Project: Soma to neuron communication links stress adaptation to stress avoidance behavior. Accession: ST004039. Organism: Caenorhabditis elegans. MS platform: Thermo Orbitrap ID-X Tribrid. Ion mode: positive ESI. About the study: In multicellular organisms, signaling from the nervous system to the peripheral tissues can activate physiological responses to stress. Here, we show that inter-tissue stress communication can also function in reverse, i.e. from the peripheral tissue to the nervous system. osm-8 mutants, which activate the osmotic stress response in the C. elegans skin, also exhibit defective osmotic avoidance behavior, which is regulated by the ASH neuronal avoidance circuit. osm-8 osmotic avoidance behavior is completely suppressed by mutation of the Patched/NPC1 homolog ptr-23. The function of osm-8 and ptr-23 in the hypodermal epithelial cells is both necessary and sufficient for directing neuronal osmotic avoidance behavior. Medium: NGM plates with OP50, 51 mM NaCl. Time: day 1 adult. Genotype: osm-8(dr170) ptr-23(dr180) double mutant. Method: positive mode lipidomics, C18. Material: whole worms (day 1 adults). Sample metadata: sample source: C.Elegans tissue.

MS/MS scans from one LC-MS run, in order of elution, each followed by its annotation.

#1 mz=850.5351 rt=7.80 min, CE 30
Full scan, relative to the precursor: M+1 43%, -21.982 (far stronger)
146.982	44	C2H5NaO4P+
184.073	26
645.487	4	C43H65O4+
667.324	4
667.469	100
668.474	9
791.455	17
850.529	14	precursor
Call: Ion C48H78NNaO8P+, likely [M+Na]+ of C48H78NO8P; structure open. Class: Glycerophospholipids. Confidence 0.97.

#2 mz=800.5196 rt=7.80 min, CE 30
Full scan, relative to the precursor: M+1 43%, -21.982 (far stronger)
86.096	24	C5H12N+
146.982	55	C2H5NaO4P+
184.073	100
311.258	6	C19H35O3+
595.475	10	C42H61NO+•
617.454	98
618.459	6
741.442	22
800.527	13	precursor
Call: Composition C44H76NNaO8P+; not identified further. Class: Glycerophospholipids. Confidence 0.98.

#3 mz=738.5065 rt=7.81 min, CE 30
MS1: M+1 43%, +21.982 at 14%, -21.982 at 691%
86.096	33	C5H12N+
146.981	100	C2H5NaO4P+
184.073	24
273.046	18
500.080	18
533.455	32	C34H61O4+
555.436	94
569.458	19
656.590	18
679.425	39
Call: Ion formula probably C39H74NNaO8P+.

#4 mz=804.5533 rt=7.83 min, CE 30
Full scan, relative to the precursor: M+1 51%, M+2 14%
184.073	100	C5H15NO4P+
Call: Lipid PC 38:7 (C46H78NO8P, [M+H]+); chains and positions are not fixed. Confidence 1.00.

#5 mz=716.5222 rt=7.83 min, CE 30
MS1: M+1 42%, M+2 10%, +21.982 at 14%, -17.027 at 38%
184.073	100	C5H15NO4P+
Call: Ion C39H75NO8P+, likely [M+H]+ of C39H74NO8P; structure open. Class: Glycerophospholipids. Confidence 0.97.

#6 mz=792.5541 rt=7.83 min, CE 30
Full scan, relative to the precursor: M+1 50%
86.096	4	C5H12N+
184.073	100	C5H15NO4P+
Call: Ion formula probably C45H79NO8P+.

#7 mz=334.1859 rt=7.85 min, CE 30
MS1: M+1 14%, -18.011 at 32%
95.085	36	C7H11+
97.065	100	C6H9O+
101.060	75	C5H9O2+
113.060	92	C6H9O2+
Call: Composition C15H28NO7+; not identified further. Confidence 0.93.

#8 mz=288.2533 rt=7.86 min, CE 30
79.978	15
88.076	36	C4H10NO+
106.086	100	C4H12NO2+
123.857	14
191.889	15
227.199	15	C14H27O2+ (C2H7NO lost)
288.253	19	precursor
Call: Lauryl diethanolamide, CCCCCCCCCCCC(=O)N(CCO)CCO or a close isomer (C16H33NO3, [M+H]+). Class: Fatty Acyls. Confidence 0.97.
Possible structures for C16H33NO3 [M+H]+ (probability): Lauryl diethanolamide, CCCCCCCCCCCC(=O)N(CCO)CCO (16%); none of these (84%)

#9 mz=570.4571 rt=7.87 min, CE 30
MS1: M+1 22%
89.060	94	C4H9O2+
101.978	22
133.086	100	C6H13O3+
150.030	23
177.112	42	C8H17O4+
322.131	22
Call: Ion C29H64NO9+, likely [M+NH4]+ of C29H60O9; structure open. Class: Organooxygen compounds. Confidence 0.91.
Possible structures for C29H60O9 [M+NH4]+ (probability): CCCCCCCCCCCC(C)OCCOCCOCCOCCOCCOCCOCCOCCO (26%); CCCCCCCCCCCCCOCCOCCOCCOCCOCCOCCOCCOCCO (14%); CCCCCCCCCCC(CC)OCCOCCOCCOCCOCCOCCOCCOCCO (in silico) (4%); CCCCCCC(CCCCCC)OCCOCCOCCOCCOCCOCCOCCOCCO (in silico) (3%); none of these (53%)

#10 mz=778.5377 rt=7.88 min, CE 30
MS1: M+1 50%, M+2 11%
184.073	100	C5H15NO4P+
Call: Ion C44H77NO8P+, likely [M+H]+ of C44H76NO8P; structure open. Class: Glycerophospholipids. Confidence 0.97.

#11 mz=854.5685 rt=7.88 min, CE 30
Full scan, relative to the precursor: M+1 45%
184.073	100	C5H15NO4P+
Call: [M+H]+ of PC 42:10, C50H80NO8P (rule-based lipid annotation).

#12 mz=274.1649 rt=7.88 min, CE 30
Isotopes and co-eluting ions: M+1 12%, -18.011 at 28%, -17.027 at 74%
113.060	71	C6H9O2+
193.121	100	C12H17O2+ (CH7NO3 lost)
239.126	86
Call: Composition C13H24NO5+; not identified further. Confidence 0.93.

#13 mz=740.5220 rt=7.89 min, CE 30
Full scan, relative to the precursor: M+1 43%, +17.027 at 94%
88.112	4	C5H14N+
184.073	100	C5H15NO4P+
204.822	4
Call: Composition C41H75NO8P+; not identified further. Class: Glycerophospholipids. Confidence 0.94.

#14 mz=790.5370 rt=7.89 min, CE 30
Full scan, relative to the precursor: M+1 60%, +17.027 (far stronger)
86.096	4	C5H12N+
89.060	5
146.982	13
184.073	100	C5H15NO4P+
185.075	5
300.136	5	C14H23NO4P+
606.466	5	C43H60NO+
607.465	4
Call: Ion formula probably C45H77NO8P+.

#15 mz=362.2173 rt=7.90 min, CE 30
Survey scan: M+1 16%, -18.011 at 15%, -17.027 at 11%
97.064	78	C6H9O+
99.044	94	C5H7O2+
101.060	96	C5H9O2+
110.843	75
113.060	100	C6H9O2+
Call: Composition C17H32NO7+; not identified further. Confidence 0.94.

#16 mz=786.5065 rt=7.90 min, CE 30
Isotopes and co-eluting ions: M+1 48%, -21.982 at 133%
95.085	7	C7H11+
149.053	7
184.073	100	C5H15NO4P+
201.880	6
339.291	8
645.492	26
Call: Composition C45H73NO8P+; not identified further. Class: Glycerophospholipids. Confidence 0.95.

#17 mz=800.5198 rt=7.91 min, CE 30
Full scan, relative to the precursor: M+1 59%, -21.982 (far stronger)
86.096	13	C5H12N+
130.061	5
146.982	32	C2H5NaO4P+
156.162	6
184.073	100
502.461	6	C33H60NO2+
595.467	8
617.455	52	C41H61O4+
741.455	14
800.518	12	precursor
Call: Composition C44H76NNaO8P+; not identified further. Class: Glycerophospholipids. Confidence 0.98.

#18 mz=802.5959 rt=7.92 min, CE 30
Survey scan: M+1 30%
184.073	100	C5H15NO4P+
Call: Lipid PC 36:2;O (C44H84NO9P, [M+H]+); chains and positions are not fixed. Confidence 0.91.

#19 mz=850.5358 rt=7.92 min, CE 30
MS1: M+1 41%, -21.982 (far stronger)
146.982	16	C2H5NaO4P+
184.073	100
567.348	8
667.467	37	C36H69NaO7P+
791.474	11
Call: Composition C48H78NNaO8P+; not identified further. Class: Glycerophospholipids. Confidence 0.97.

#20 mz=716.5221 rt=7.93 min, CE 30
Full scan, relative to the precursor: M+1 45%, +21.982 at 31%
184.073	100	C5H15NO4P+
Call: Ion C39H75NO8P+, likely [M+H]+ of C39H74NO8P; structure open. Class: Glycerophospholipids. Confidence 0.97.

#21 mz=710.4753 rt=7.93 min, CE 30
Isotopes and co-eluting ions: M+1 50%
91.054	13	C7H7+
95.085	14	C7H11+
102.017	11
109.074	11
117.070	12	C9H9+
119.085	17	C9H11+
166.139	12
244.995	10
285.243	58	C17H33O3+
286.246	28
360.435	10
491.377	11
569.454	24	C37H61O4+
570.463	100	C33H65NO4P+
641.888	12
Call: Ion C39H69NO8P+, likely [M+H]+ of C39H68NO8P; structure open. Class: Glycerophospholipids. Confidence 0.96.

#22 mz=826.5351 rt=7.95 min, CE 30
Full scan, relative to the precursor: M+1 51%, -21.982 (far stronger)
146.982	71	C2H5NaO4P+
184.073	31
622.491	10
643.469	26
644.473	100
645.475	7
767.465	4
768.465	25
Call: Ion C46H78NNaO8P+, likely [M+Na]+ of C46H78NO8P; structure open. Class: Glycerophospholipids. Confidence 0.93.

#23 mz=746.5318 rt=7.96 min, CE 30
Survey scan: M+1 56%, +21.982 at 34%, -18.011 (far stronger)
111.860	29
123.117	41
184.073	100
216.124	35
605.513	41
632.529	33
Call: No annotation.

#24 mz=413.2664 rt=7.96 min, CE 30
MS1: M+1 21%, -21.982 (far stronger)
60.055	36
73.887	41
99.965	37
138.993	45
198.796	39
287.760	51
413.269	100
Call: Unknown.

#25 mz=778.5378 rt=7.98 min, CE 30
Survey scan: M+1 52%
184.073	100	C5H15NO4P+
Call: Ion C44H77NO8P+, likely [M+H]+ of C44H76NO8P; structure open. Class: Glycerophospholipids. Confidence 0.97.
